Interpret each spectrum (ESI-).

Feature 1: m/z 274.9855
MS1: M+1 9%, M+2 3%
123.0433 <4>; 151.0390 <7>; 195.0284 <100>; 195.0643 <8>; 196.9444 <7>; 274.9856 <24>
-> Ion C9H7O8S-, likely [M-H]- of C9H8O8S; structure open. Elutes at 1.1 min. CE 30.
Peak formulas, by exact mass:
  274.9856: C9H7O8S- (precursor)
  195.0284: C9H7O5- (SO3 lost)
  151.0390: C8H7O3-
Candidates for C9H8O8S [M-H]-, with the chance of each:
  3-[4-hydroxy-3-(sulfooxy)phenyl]-2-oxopropanoic acid, O=C(O)C(=O)Cc1ccc(O)c(OS(=O)(=O)O)c1, p=0.13
  3-(4,5-dihydroxy-2-sulfooxyphenyl)prop-2-enoic acid, O=C(O)C=Cc1cc(O)c(O)cc1OS(=O)(=O)O, p=0.03
  not listed, p=0.84

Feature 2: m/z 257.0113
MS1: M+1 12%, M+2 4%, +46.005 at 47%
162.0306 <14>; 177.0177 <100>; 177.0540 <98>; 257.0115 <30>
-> Ion C10H9O6S-, likely [M-H]- of C10H10O6S; structure open. Elutes at 1.1 min. CE 30.
Peak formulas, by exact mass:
  257.0115: C10H9O6S- (precursor)
  177.0540: C10H9O3- (SO3 lost)
  177.0177: C9H5O4- (CH4O2S lost)

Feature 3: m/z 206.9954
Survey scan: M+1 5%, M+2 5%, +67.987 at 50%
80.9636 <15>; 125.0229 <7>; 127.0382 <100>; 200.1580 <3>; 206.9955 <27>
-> Best ion formula, uncertain: C6H7O6S-. Another ion of the same compound would help confirm this. Elutes at 1.1 min. CE 30.
Peak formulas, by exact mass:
  206.9955: C6H7O6S- (precursor)
  127.0382: C6H7O3- (SO3 lost)
  125.0229: C6H5O3- (H2O3S lost)
  80.9636: HO3S-

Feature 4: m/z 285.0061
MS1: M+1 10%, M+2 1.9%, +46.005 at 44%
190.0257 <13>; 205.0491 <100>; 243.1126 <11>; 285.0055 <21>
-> Ion C11H9O7S-, likely [M-H]- of C11H10O7S; structure open. Elutes at 1.1 min. CE 30.
Peak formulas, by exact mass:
  285.0055: C11H9O7S- (precursor)
  205.0491: C11H9O4- (SO3 lost)

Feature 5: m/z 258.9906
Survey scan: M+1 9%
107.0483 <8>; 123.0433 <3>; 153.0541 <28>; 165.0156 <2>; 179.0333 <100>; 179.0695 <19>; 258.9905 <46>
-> Ion C9H7O7S-, likely [M-H]- of C9H8O7S; structure open. Elutes at 1.1 min. CE 30.
Peak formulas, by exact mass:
  258.9905: C9H7O7S- (precursor)
  179.0333: C9H7O4- (SO3 lost)
  107.0483: C7H7O-

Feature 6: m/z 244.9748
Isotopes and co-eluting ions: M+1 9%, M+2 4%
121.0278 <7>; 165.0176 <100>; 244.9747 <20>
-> Ion C8H5O7S-, likely [M-H]- of C8H6O7S; structure open. Elutes at 1.1 min. CE 30.
Peak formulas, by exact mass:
  244.9747: C8H5O7S- (precursor)
  165.0176: C8H5O4- (SO3 lost)
  121.0278: C7H5O2-
Candidates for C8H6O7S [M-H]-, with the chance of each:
  3-sulfooxycarbonylbenzoic acid, O=C(O)c1cccc(C(=O)OS(=O)(=O)O)c1, p=0.06
  O=Cc1cc(OS(=O)(=O)O)cc(C(=O)O)c1 (in silico), p=0.04
  4-sulfooxycarbonylbenzoic acid, O=C(O)c1ccc(C(=O)OS(=O)(=O)O)cc1, p=0.03
  O=Cc1ccc(OS(=O)(=O)O)c(C(=O)O)c1 (in silico), p=0.03
  not listed, p=0.84

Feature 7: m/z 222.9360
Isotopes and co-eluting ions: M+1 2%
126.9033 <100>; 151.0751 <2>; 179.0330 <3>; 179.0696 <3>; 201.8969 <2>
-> Not annotated. Elutes at 1.1 min. CE 30.

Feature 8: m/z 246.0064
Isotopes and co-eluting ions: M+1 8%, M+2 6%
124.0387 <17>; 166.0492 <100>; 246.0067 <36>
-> Ion C8H8NO6S-, likely [M-H]- of C8H9NO6S; structure open. Class: Organic sulfuric acids and derivatives. Elutes at 1.2 min. CE 30.
Peak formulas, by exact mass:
  246.0067: C8H8NO6S- (precursor)
  166.0492: C8H8NO3- (SO3 lost)
  124.0387: C6H6NO2-

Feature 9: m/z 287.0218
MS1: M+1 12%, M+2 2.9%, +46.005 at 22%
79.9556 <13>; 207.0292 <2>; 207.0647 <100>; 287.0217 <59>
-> Ion C11H11O7S-, likely [M-H]- of C11H12O7S; structure open. Elutes at 1.2 min. CE 30.
Peak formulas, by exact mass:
  287.0217: C11H11O7S- (precursor)
  207.0647: C11H11O4- (SO3 lost)
Candidates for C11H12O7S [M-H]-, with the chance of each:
  O=C1CCC(Cc2ccc(OS(=O)(=O)O)c(O)c2)O1, p=0.22
  O=C1CCC(Cc2ccc(O)c(OS(=O)(=O)O)c2)O1, p=0.12
  not listed, p=0.66

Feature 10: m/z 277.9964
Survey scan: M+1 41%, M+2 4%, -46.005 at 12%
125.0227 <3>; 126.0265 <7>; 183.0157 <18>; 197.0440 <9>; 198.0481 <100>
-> No confident match or formula. Elutes at 1.2 min. CE 30.

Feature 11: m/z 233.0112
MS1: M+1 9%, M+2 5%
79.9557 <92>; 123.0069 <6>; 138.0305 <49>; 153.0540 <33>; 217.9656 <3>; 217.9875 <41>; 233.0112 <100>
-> Ion C8H9O6S-, likely [M-H]- of C8H10O6S; structure open. Class: Organic sulfuric acids and derivatives. Elutes at 1.2 min. CE 30.
Peak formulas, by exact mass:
  233.0112: C8H9O6S- (precursor)
  153.0540: C8H9O3- (SO3 lost)
Candidates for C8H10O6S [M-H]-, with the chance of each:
  COc1ccc(OS(=O)(=O)O)cc1OC (in silico), p=0.05
  (2,3-dimethoxyphenyl) hydrogen sulfate, COc1cccc(OS(=O)(=O)O)c1OC, p=0.04
  (2,6-dimethoxyphenyl)oxidanesulfonic acid, COc1cccc(OC)c1OS(=O)(=O)O, p=0.03
  not listed, p=0.88

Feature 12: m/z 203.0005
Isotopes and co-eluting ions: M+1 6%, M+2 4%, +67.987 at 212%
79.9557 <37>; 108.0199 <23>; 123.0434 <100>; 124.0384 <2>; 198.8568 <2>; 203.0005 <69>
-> Ion C7H7O5S-, likely [M-H]- of C7H8O5S; structure open. Class: Organic sulfuric acids and derivatives. Elutes at 1.2 min. CE 30.
Peak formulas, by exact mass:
  203.0005: C7H7O5S- (precursor)
  123.0434: C7H7O2- (SO3 lost)
Candidates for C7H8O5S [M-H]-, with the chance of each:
  2-Methoxyphenol sulfate, COc1ccccc1OS(=O)(=O)O, p=0.26
  3-Methoxyphenol sulfate, COc1cccc(OS(=O)(=O)O)c1, p=0.07
  not listed, p=0.67

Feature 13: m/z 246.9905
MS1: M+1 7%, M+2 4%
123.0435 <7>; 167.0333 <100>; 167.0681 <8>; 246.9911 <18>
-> Ion C8H7O7S-, likely [M-H]- of C8H8O7S; structure open. Elutes at 1.2 min. CE 30.
Peak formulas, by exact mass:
  246.9911: C8H7O7S- (precursor)
  167.0333: C8H7O4- (SO3 lost)
  123.0435: C7H7O2-
Candidates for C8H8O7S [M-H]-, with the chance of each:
  2-[4-hydroxy-3-(sulfooxy)phenyl]acetic acid, O=C(O)Cc1ccc(O)c(OS(=O)(=O)O)c1, p=0.12
  vanillic acid sulfateacid lactone, COc1cc(C(=O)O)ccc1OS(=O)(=O)O, p=0.07
  4-methoxy-3-(sulfooxy)benzoic acid, COc1ccc(C(=O)O)cc1OS(=O)(=O)O, p=0.05
  not listed, p=0.76

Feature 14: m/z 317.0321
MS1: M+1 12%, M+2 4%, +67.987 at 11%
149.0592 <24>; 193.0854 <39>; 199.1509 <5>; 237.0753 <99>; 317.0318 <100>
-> Ion C12H13O8S-, likely [M-H]- of C12H14O8S; structure open. Elutes at 1.2 min. CE 30.
Peak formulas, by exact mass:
  317.0318: C12H13O8S- (precursor)
  237.0753: C12H13O5- (SO3 lost)
  193.0854: C11H13O3-
  149.0592: C9H9O2-

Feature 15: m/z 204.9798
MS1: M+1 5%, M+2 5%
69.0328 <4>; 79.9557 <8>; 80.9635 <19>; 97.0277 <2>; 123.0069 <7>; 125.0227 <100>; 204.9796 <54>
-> Ion C6H5O6S-, likely [M-H]- of C6H6O6S; structure open. Class: Organic sulfuric acids and derivatives. Elutes at 1.2 min. CE 30.
Peak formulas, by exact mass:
  204.9796: C6H5O6S- (precursor)
  125.0227: C6H5O3- (SO3 lost)
  80.9635: HO3S-
Candidates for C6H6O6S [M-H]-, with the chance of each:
  Pyrogallol-2-O-sulfate, O=S(=O)(O)Oc1c(O)cccc1O, p=0.06
  4-hydroxycatechol sulfate, O=S(=O)(O)Oc1cc(O)ccc1O, p=0.06
  Pyrogallol-1-O-sulphate, O=S(=O)(O)Oc1cccc(O)c1O, p=0.04
  (3,4-dihydroxyphenyl) hydrogen sulfate, O=S(=O)(O)Oc1ccc(O)c(O)c1 (in silico), p=0.04
  not listed, p=0.80

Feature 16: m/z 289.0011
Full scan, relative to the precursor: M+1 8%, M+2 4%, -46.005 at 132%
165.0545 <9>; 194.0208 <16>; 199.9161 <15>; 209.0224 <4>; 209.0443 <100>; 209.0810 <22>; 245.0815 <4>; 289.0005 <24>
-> Ion formula C10H9O8S-; adduct and structure open. Elutes at 1.2 min. CE 30.
Peak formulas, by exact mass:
  289.0005: C10H9O8S- (precursor)
  209.0443: C10H9O5- (SO3 lost)
  165.0545: C9H9O3-

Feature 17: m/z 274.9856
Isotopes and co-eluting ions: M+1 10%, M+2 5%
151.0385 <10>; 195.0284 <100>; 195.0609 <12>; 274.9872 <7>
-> Ion C9H7O8S-, likely [M-H]- of C9H8O8S; structure open. Elutes at 1.2 min. CE 30.
Peak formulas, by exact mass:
  195.0284: C9H7O5- (SO3 lost)
  151.0385: C8H7O3-
Candidates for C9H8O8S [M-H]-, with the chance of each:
  3-[4-hydroxy-3-(sulfooxy)phenyl]-2-oxopropanoic acid, O=C(O)C(=O)Cc1ccc(O)c(OS(=O)(=O)O)c1, p=0.13
  3-(4,5-dihydroxy-2-sulfooxyphenyl)prop-2-enoic acid, O=C(O)C=Cc1cc(O)c(O)cc1OS(=O)(=O)O, p=0.03
  not listed, p=0.84

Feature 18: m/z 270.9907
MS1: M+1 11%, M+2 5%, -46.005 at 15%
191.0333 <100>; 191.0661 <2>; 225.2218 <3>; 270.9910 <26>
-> Ion formula C10H7O7S-; adduct and structure open. Elutes at 1.2 min. CE 30.
Peak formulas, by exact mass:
  270.9910: C10H7O7S- (precursor)
  191.0333: C10H7O4- (SO3 lost)

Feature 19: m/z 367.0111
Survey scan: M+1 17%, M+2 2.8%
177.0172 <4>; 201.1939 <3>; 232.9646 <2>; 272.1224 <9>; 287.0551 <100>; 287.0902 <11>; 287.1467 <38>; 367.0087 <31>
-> Ion C15H11O9S-, likely [M-H]- of C15H12O9S; structure open. Elutes at 1.3 min. CE 30.
Peak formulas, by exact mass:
  367.0087: C15H11O9S- (precursor)
  287.0551: C15H11O6- (SO3 lost)
  177.0172: C9H5O4-

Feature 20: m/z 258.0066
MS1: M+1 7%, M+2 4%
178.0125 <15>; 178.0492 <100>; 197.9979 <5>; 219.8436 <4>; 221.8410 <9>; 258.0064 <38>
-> Ion C9H8NO6S-, likely [M-H]- of C9H9NO6S; structure open. Elutes at 1.3 min. CE 30.
Peak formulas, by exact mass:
  258.0064: C9H8NO6S- (precursor)
  178.0492: C9H8NO3- (SO3 lost)

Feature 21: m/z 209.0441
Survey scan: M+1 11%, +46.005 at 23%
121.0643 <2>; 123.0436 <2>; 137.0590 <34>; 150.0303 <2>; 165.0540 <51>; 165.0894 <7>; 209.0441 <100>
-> Best ion formula, uncertain: C10H9O5-. Elutes at 1.3 min. CE 30.
Peak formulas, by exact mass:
  209.0441: C10H9O5- (precursor)
  165.0540: C9H9O3- (CO2 lost)
  137.0590: C8H9O2- (C2O3 lost)

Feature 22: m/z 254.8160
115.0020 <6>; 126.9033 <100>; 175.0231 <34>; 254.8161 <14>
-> No annotation. Elutes at 1.3 min. CE 30.

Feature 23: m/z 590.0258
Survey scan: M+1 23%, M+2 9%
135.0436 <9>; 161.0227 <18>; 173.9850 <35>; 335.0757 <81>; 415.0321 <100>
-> No confident match or formula. Elutes at 1.4 min. CE 30.

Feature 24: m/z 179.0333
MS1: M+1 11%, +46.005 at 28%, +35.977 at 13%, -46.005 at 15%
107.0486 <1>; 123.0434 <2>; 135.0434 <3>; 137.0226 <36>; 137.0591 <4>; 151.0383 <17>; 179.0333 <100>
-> Ion formula C9H7O4-; adduct and structure open. Elutes at 1.4 min. CE 30.
Peak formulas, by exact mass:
  179.0333: C9H7O4- (precursor)
  151.0383: C8H7O3- (CO lost)
  137.0226: C7H5O3- (C2H2O lost)
  135.0434: C8H7O2- (CO2 lost)
  123.0434: C7H7O2- (C2O2 lost)

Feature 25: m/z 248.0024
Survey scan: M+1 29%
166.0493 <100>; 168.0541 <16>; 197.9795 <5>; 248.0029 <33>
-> Unassigned. Elutes at 1.4 min. CE 30.

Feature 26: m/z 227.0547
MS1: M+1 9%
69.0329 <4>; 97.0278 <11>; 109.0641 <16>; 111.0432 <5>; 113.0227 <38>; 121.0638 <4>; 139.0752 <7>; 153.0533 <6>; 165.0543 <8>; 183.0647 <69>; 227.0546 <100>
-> Ion formula C10H11O6-; adduct and structure open. Elutes at 1.4 min. CE 30.
Peak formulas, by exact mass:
  227.0546: C10H11O6- (precursor)
  183.0647: C9H11O4- (CO2 lost)
  165.0543: C9H9O3- (CH2O3 lost)
  153.0533: C8H9O3- (C2H2O3 lost)
  139.0752: C8H11O2- (C2O4 lost)
  121.0638: C8H9O-
  113.0227: C5H5O3-
  111.0432: C6H7O2-
  109.0641: C7H9O-
  97.0278: C5H5O2-
  69.0329: C4H5O-

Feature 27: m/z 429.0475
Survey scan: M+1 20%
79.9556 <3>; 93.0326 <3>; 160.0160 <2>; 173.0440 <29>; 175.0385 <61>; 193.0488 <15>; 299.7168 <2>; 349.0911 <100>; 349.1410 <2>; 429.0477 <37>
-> Ion C17H17O11S-, likely [M-H]- of C17H18O11S; structure open. Class: Cinnamic acids and derivatives. Elutes at 1.4 min. CE 30.
Peak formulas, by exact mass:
  429.0477: C17H17O11S- (precursor)
  349.0911: C17H17O8- (SO3 lost)
  193.0488: C10H9O4-
  175.0385: C10H7O3-
  173.0440: C7H9O5-
Candidates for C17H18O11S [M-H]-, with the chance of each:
  COc1cc(C=CC(=O)OC2CC3(O)CC(OC3=O)C2O)ccc1OS(=O)(=O)O (in silico), p=0.13
  COc1cc(C=CC(=O)OC2C(O)CC3(O)CC2OC3=O)ccc1OS(=O)(=O)O (in silico), p=0.04
  COc1cc(C=CC(=O)OC2CC(C(=O)O)=CC(O)C2OS(=O)(=O)O)ccc1O (in silico), p=0.03
  not listed, p=0.80

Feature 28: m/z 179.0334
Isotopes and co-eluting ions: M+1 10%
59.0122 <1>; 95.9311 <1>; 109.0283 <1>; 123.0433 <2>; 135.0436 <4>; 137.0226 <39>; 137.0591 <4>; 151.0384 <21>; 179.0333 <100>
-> Ion formula C9H7O4-; adduct and structure open. Elutes at 1.4 min. CE 30.
Peak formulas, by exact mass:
  179.0333: C9H7O4- (precursor)
  151.0384: C8H7O3- (CO lost)
  137.0226: C7H5O3- (C2H2O lost)
  135.0436: C8H7O2- (CO2 lost)
  123.0433: C7H7O2- (C2O2 lost)

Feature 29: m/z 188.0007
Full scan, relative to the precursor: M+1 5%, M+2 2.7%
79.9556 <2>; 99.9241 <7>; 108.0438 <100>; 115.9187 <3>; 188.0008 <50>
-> Ion C6H6NO4S-, likely [M-H]- of C6H7NO4S; structure open. Elutes at 1.4 min. CE 30.
Peak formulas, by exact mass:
  188.0008: C6H6NO4S- (precursor)
  108.0438: C6H6NO- (SO3 lost)
Candidates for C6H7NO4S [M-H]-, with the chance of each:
  (3-aminophenyl) hydrogen sulfate, Nc1cccc(OS(=O)(=O)O)c1, p=0.06
  Cc1ccc(OS(=O)(=O)O)cn1 (in silico), p=0.04
  4-aminophenyl hydrogen sulfate, Nc1ccc(OS(=O)(=O)O)cc1, p=0.04
  not listed, p=0.86

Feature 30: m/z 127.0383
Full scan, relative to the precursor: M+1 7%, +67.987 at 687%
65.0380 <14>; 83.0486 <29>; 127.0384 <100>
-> Ion formula C6H7O3-; adduct and structure open. Elutes at 1.4 min. CE 30.
Peak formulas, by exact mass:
  127.0384: C6H7O3- (precursor)
  83.0486: C5H7O- (CO2 lost)
  65.0380: C5H5- (CH2O3 lost)

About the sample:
Species: Homo sapiens
Instrument: Thermo Q Exactive Plus Orbitrap
Time: time point 13
Material: jejunum lumen supernatant
Method: HILIC, negative mode
Sample metadata: factor: Time point 13
Data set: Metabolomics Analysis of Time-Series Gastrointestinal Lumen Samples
